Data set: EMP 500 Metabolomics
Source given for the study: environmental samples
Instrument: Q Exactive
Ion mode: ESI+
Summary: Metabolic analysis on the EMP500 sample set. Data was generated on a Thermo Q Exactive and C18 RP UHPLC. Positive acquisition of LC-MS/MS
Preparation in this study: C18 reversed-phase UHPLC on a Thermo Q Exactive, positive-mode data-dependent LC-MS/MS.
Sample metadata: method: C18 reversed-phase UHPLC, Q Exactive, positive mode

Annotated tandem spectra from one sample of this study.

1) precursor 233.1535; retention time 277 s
{67.055, 15%} (C5H7+), {79.054, 15%} (C6H7+), {81.070, 13%} (C6H9+), {85.065, 5%} (C5H9O+), {91.054, 63%} (C7H7+), {93.070, 13%} (C7H9+), {95.086, 7%} (C7H11+), {105.070, 22%} (C8H9+), {117.070, 53%} (C9H9+), {119.086, 24%} (C9H11+), {121.065, 5%} (C8H9O+), {129.070, 14%} (C10H9+), {131.086, 40%} (C10H11+), {135.081, 9%} (C9H11O+ (loss of C6H10O)), {141.070, 50%}, {145.101, 17%} (C11H13+ (loss of C4H8O2)), {155.086, 18%} (C12H11+ (loss of C3H10O2)), {157.101, 47%} (C12H13+ (loss of C3H8O2)), {159.081, 5%} (C11H11O+ (loss of C4H10O)), {159.117, 100%} (C12H15+ (loss of C3H6O2)), {160.120, 5%}, {173.096, 11%} (C12H13O+ (loss of C3H8O)), {173.133, 59%} (C13H17+ (loss of C2H4O2)), {183.117, 94%} (C14H15+ (loss of CH6O2)), {184.120, 5%}, {201.127, 88%} (C14H17O+ (loss of CH4O)), {202.130, 7%}, {233.154, 60%} (C15H21O2+ precursor)
What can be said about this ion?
The ion is C15H21O2+. (p = 1.00)

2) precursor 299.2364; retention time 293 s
{55.018, 12%} (C3H3O+), {55.055, 7%} (C4H7+), {57.070, 11%} (C4H9+), {67.055, 14%} (C5H7+), {69.070, 100%} (C5H9+), {79.054, 9%} (C6H7+), {81.070, 21%} (C6H9+), {83.086, 10%} (C6H11+), {89.060, 11%}, {91.054, 10%} (C7H7+), {95.086, 9%} (C7H11+), {97.065, 25%} (C6H9O+), {97.101, 7%} (C7H13+), {99.080, 12%} (C6H11O+), {105.070, 8%} (C8H9+), {117.070, 13%} (C9H9+), {119.086, 9%} (C9H11+), {121.102, 8%} (C9H13+), {125.096, 7%} (C8H13O+), {131.086, 41%} (C10H11+), {133.101, 8%} (C10H13+), {145.101, 12%} (C11H13+), {163.112, 6%} (C11H15O+), {201.164, 11%} (C15H21+ (loss of C6H10O)), {215.180, 8%} (C16H23+ (loss of C5H8O)), {233.190, 25%} (C16H25O+ (loss of C5H6)), {257.190, 7%} (C18H25O+ (loss of C3H6)), {299.236, 18%} (C21H31O+ precursor)
Which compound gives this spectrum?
The ion is C21H31O+. (p = 0.98)

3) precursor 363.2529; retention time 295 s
{55.055, 65%} (C4H7+), {67.055, 26%} (C5H7+), {69.070, 27%}, {73.065, 34%}, {79.054, 37%} (C6H7+), {81.070, 26%} (C6H9+), {83.086, 100%} (C6H11+), {91.054, 33%} (C7H7+), {93.070, 55%} (C7H9+), {95.049, 45%} (C6H7O+), {95.086, 48%} (C7H11+), {105.070, 43%} (C8H9+), {107.086, 44%} (C8H11+), {117.070, 27%} (C9H9+), {119.086, 29%} (C9H11+), {121.101, 42%} (C9H13+), {129.070, 43%} (C10H9+), {131.086, 67%} (C10H11+), {143.086, 31%} (C11H11+), {145.101, 45%} (C11H13+), {149.096, 54%} (C10H13O+), {155.086, 27%} (C12H11+), {163.112, 24%} (C11H15O+), {169.101, 43%} (C13H13+), {171.117, 33%} (C13H15+), {173.096, 23%} (C12H13O+), {187.111, 23%} (C13H15O+), {331.188, 37%}
Which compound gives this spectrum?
Level 3: related to the [M+H]+ ion of Canrenoic acid, CC12CCC(=O)C=C1C=CC1C2CCC2(C)C1CCC2(O)CCC(=O)O, with +H4 (+4.0313 Da). Formula C22H34O4, [M+H]+. The link is tentative.

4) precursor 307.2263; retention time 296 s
{67.055, 14%} (C5H7+), {69.034, 17%} (C4H5O+), {69.070, 10%} (C5H9+), {71.086, 36%} (C5H11+), {79.054, 13%} (C6H7+), {81.070, 23%} (C6H9+), {91.054, 12%} (C7H7+), {93.070, 19%} (C7H9+), {95.086, 24%} (C7H11+), {99.080, 28%} (C6H11O+), {105.070, 14%} (C8H9+), {107.086, 15%} (C8H11+), {109.065, 13%} (C7H9O+), {109.101, 13%} (C8H13+), {117.070, 9%} (C9H9+), {119.086, 16%} (C9H11+), {123.080, 10%} (C8H11O+), {133.101, 19%} (C10H13+), {135.080, 13%} (C9H11O+), {137.096, 19%} (C9H13O+), {149.096, 10%} (C10H13O+), {159.117, 13%} (C12H15+), {161.096, 12%}, {177.127, 41%} (C12H17O+), {219.175, 23%}, {275.200, 12%}, {289.216, 13%} (C19H29O2+ (loss of H2O)), {307.226, 100%} (C19H31O3+ precursor)
What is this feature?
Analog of FA 18:3;O; mass difference +12.0000, +C. Ion C19H31O3+, neutral C19H30O3. The link is tentative.

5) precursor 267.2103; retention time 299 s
{57.070, 8%} (C4H9+), {67.055, 12%} (C5H7+), {69.070, 3%}, {81.070, 9%} (C6H9+), {83.086, 2%}, {95.085, 9%} (C7H11+), {109.065, 5%}, {109.101, 3%}, {110.068, 4%}, {117.070, 8%} (C9H9+), {129.070, 19%} (C10H9+), {131.086, 2%}, {137.133, 3%}, {141.070, 100%} (C11H9+), {142.073, 5%}, {143.086, 8%} (C11H11+), {151.148, 6%} (C11H19+), {155.085, 13%} (C12H11+), {157.101, 2%}, {169.101, 66%} (C13H13+ (loss of C7H14)), {170.105, 5%}, {183.117, 33%} (C14H15+ (loss of C6H12)), {184.120, 3%}, {185.132, 2%}, {197.132, 7%} (C15H17+ (loss of C5H10)), {211.148, 6%} (C16H19+ (loss of C4H8)), {225.162, 2%}, {267.210, 49%} (C20H27+ precursor)
What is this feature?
The ion is C20H27+. (p = 0.98)

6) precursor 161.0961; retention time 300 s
{91.054, 75%} (C7H7+ (loss of C4H6O)), {92.057, 3%}, {105.070, 5%} (C8H9+ (loss of C3H4O)), {117.070, 100%} (C9H9+ (loss of C2H4O)), {118.073, 8%}, {121.016, 10%}, {133.101, 4%}, {139.027, 14%}, {143.086, 8%} (C11H11+ (loss of H2O)), {161.096, 56%} (C11H13O+ precursor)
Annotation?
The ion is C11H13O+. (p = 1.00)

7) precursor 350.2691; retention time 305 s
{55.055, 44%} (C4H7+), {57.070, 20%} (C4H9+), {67.055, 12%} (C5H7+), {69.070, 13%} (C5H9+), {71.086, 22%} (C5H11+), {81.070, 21%} (C6H9+), {83.086, 100%} (C6H11+), {89.060, 35%}, {91.054, 22%} (C7H7+), {93.070, 28%} (C7H9+), {95.086, 17%} (C7H11+), {105.070, 21%} (C8H9+), {107.086, 12%} (C8H11+), {111.080, 14%} (C7H11O+), {119.086, 19%} (C9H11+), {121.101, 14%} (C9H13+), {129.070, 14%} (C10H9+), {131.086, 32%} (C10H11+), {133.101, 38%} (C10H13+), {139.112, 19%} (C9H15O+), {145.101, 16%} (C11H13+), {147.117, 30%} (C11H15+), {151.097, 41%}, {157.101, 29%} (C12H13+), {173.133, 21%} (C13H17+), {175.112, 47%} (C12H15O+), {199.149, 12%}, {207.138, 14%} (C13H19O2+)
Annotation?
C21H36NO3+; most likely C21H32O3 as [M+NH4]+. No structure assigned. (p = 0.97)

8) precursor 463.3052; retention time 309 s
{55.018, 14%} (C3H3O+), {67.055, 21%} (C5H7+), {81.070, 22%} (C6H9+), {85.029, 100%} (C4H5O2+), {91.054, 19%} (C7H7+), {93.070, 17%} (C7H9+), {95.086, 26%} (C7H11+), {103.039, 15%} (C4H7O3+), {105.070, 19%} (C8H9+), {107.086, 14%} (C8H11+), {119.086, 36%} (C9H11+), {121.101, 24%} (C9H13+), {131.086, 20%} (C10H11+), {133.101, 32%} (C10H13+), {141.055, 28%} (C7H9O3+), {145.101, 17%} (C11H13+), {147.117, 16%} (C11H15+), {157.101, 17%} (C12H13+), {161.132, 16%} (C12H17+), {171.117, 26%} (C13H15+), {175.149, 22%} (C13H19+), {185.133, 21%} (C14H17+), {189.164, 28%} (C14H21+), {203.180, 56%} (C15H23+), {245.226, 16%} (C18H29+), {259.242, 16%} (C19H31+), {269.226, 70%} (C20H29+), {287.237, 100%} (C20H31O+)
What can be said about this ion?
C27H43O6+; most likely C27H42O6 as [M+H]+. No structure assigned. Class: Glycerolipids. (p = 0.93).
Ranked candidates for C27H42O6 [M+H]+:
0.31 C=C(COCC(O)COC(=O)CCCC=CCC=CCC=CCC=CCCCCC)C(=O)O
0.69 none of these
